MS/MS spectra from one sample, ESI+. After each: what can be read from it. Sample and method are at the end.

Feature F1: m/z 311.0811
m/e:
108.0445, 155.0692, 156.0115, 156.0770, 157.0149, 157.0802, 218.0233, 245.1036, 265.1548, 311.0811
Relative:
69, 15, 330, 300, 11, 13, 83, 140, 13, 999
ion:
C6H6NO+, -, C6H6NO2S+ from *S(=O)(=O)c1ccc(N)cc1, C6H10N3O2+ from *Nc1cc(OC)nc(OC)n1, -, -, C6H8N3O4S+ from *S(=O)(=O)Nc1cc(OC)nc(OC)n1, C12H13N4O2+ (H2O2S lost), -, C12H15N4O4S+ (precursor)
Which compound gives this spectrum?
Sulfadimethoxine, C12H14N4O4S, [M+H]+, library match (level 2). SMILES COc1cc(NS(=O)(=O)c2ccc(N)cc2)nc(OC)n1. Class: Benzenoids / Benzene and substituted derivatives. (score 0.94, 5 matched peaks). RT = 234 s

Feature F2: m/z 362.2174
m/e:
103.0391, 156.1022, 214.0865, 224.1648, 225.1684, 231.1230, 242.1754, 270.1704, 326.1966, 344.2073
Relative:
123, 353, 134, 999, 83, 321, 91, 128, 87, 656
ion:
C4H7O3+, C8H14NO2+, -, C13H22NO2+, -, C11H19O5+, C13H24NO3+, C14H24NO4+ (C3H8O3 lost), C17H28NO5+ (2 H2O lost), C17H30NO6+ (H2O lost)
Identity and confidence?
C17H32NO7+; most likely C17H31NO7 as [M+H]+. No structure assigned. Class: Carboxylic acids and derivatives. Confidence 1.00. RT = 238 s

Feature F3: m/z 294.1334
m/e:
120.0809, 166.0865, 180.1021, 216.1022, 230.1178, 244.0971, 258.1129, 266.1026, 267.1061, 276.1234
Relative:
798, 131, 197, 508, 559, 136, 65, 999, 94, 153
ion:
C8H10N+, C9H12NO2+, C10H14NO2+, C13H14NO2+ (C2H6O3 lost), C14H16NO2+ (CH2O2 + H2O lost), C14H14NO3+ (CH6O2 lost), C15H16NO3+ (2 H2O lost), C13H16NO5+ (C2H4 lost), -, C15H18NO4+ (H2O lost)
Annotation?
C15H20NO5+; most likely C15H19NO5 as [M+H]+. No structure assigned. Confidence 0.98. RT = 230 s

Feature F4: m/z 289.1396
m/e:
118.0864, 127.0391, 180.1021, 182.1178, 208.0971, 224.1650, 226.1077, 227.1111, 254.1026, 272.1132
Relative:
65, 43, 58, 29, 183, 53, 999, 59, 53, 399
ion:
C5H12NO2+, C6H7O3+, C10H14NO2+, -, C11H14NO3+ (CH7NO3 lost), -, C11H16NO4+ (CH5NO2 lost), -, C12H16NO5+ (H2O + NH3 lost), C12H18NO6+ (NH3 lost)
Best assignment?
Ion formula C12H21N2O6+; adduct and structure open. Confidence 1.00. RT = 240 s

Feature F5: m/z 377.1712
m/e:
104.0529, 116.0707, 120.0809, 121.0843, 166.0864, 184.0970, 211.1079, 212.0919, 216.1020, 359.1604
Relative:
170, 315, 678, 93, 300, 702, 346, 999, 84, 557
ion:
-, C5H10NO2+, C8H10N+, -, C9H12NO2+, C9H14NO3+, C10H15N2O3+, C10H14NO4+, C13H14NO2+, C19H23N2O5+ (H2O lost)
Which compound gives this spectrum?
C19H25N2O6+; most likely C19H24N2O6 as [M+H]+. No structure assigned. Confidence 0.94. RT = 218 s

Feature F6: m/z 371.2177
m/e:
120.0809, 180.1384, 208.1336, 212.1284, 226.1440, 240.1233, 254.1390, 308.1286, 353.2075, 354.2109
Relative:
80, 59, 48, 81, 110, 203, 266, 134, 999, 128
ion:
C8H10N+, C11H18NO+, C12H18NO2+, C11H18NO3+, C12H20NO3+, C12H18NO4+, C13H20NO4+, -, C18H29N2O5+ (H2O lost), -
What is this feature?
C18H31N2O6+; most likely C18H30N2O6 as [M+H]+. No structure assigned. Class: Carboxylic acids and derivatives. Confidence 0.98. RT = 238 s

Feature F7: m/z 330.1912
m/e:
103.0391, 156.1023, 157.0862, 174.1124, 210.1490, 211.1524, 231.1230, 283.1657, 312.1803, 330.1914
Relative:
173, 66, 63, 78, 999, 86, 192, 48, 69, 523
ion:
C4H7O3+, C8H14NO2+, C8H13O3+, C8H16NO3+, C12H20NO2+, -, C11H19O5+ (C5H9NO lost), -, C16H26NO5+ (H2O lost), C16H28NO6+ (precursor)
Annotation?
Ion formula C16H28NO6+; adduct and structure open. Class: Carboxylic acids and derivatives. Confidence 0.99. RT = 232 s

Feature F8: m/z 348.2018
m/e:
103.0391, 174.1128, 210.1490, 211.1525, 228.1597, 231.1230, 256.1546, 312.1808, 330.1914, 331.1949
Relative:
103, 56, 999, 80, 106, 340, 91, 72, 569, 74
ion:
C4H7O3+, C8H16NO3+, C12H20NO2+, -, C12H22NO3+, C11H19O5+, C13H22NO4+ (C3H8O3 lost), C16H26NO5+ (2 H2O lost), C16H28NO6+ (H2O lost), -
What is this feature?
C16H30NO7+; most likely C16H29NO7 as [M+H]+. No structure assigned. Class: Carboxylic acids and derivatives. Confidence 0.99. RT = 233 s

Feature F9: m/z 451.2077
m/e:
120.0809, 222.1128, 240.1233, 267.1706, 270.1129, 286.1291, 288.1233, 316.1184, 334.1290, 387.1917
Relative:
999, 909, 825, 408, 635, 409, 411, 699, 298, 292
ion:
C8H10N+, C12H16NO3+, C12H18NO4+, C14H23N2O3+, C16H16NO3+, C13H20NO6+, C16H18NO4+, C17H18NO5+, C17H20NO6+, C21H27N2O5+ (CH2O2 + H2O lost)
Identity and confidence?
C22H31N2O8+; most likely C22H30N2O8 as [M+H]+. No structure assigned. Confidence 0.97. RT = 221 s

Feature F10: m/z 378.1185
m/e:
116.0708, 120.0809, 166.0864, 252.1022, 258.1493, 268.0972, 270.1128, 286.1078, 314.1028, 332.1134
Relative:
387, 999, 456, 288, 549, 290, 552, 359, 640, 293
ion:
C5H10NO2+, C8H10N+, C9H12NO2+, C16H14NO2+, -, C16H14NO3+, C16H16NO3+, C16H16NO4+ (C2H4O4 lost), C17H16NO5+ (CH2O2 + H2O lost), C17H18NO6+ (CH2O2 lost)
Best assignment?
Ion formula C18H20NO8+; adduct and structure open. Class: Carboxylic acids and derivatives. Confidence 1.00. RT = 227 s

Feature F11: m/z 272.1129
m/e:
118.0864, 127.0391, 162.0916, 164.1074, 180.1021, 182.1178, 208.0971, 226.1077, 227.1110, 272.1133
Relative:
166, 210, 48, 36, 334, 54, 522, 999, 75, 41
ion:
C5H12NO2+, C6H7O3+, C10H12NO+, -, C10H14NO2+ (C2H4O4 lost), C10H16NO2+ (C2H2O4 lost), C11H14NO3+ (CH2O2 + H2O lost), C11H16NO4+ (CH2O2 lost), -, C12H18NO6+ (precursor)
Identity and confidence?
Ion formula C12H18NO6+; adduct and structure open. Class: Carboxylic acids and derivatives. Confidence 1.00. RT = 239 s

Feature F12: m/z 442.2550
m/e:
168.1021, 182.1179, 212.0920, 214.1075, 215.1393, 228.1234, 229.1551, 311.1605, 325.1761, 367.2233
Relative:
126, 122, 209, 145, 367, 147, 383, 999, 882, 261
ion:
C9H14NO2+, C10H16NO2+, C10H14NO4+, C10H16NO4+, C10H19N2O3+, C11H18NO4+, C11H21N2O3+, C15H23N2O5+, C16H25N2O5+, C19H31N2O5+ (C2H5NO2 lost)
What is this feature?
C21H36N3O7+; most likely C21H35N3O7 as [M+H]+. No structure assigned. Class: Carboxylic acids and derivatives. Confidence 0.96. RT = 242 s

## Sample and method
Source: Novosphingobium sp. CF614
MS platform: Q Exactive
Material: culture supernatant
Strain: Novosphingobium sp. CF614
Extract: methanol-water (1:1)
Medium: R2A
Method: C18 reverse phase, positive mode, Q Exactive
Title: Populus trees 153 microbial isolates
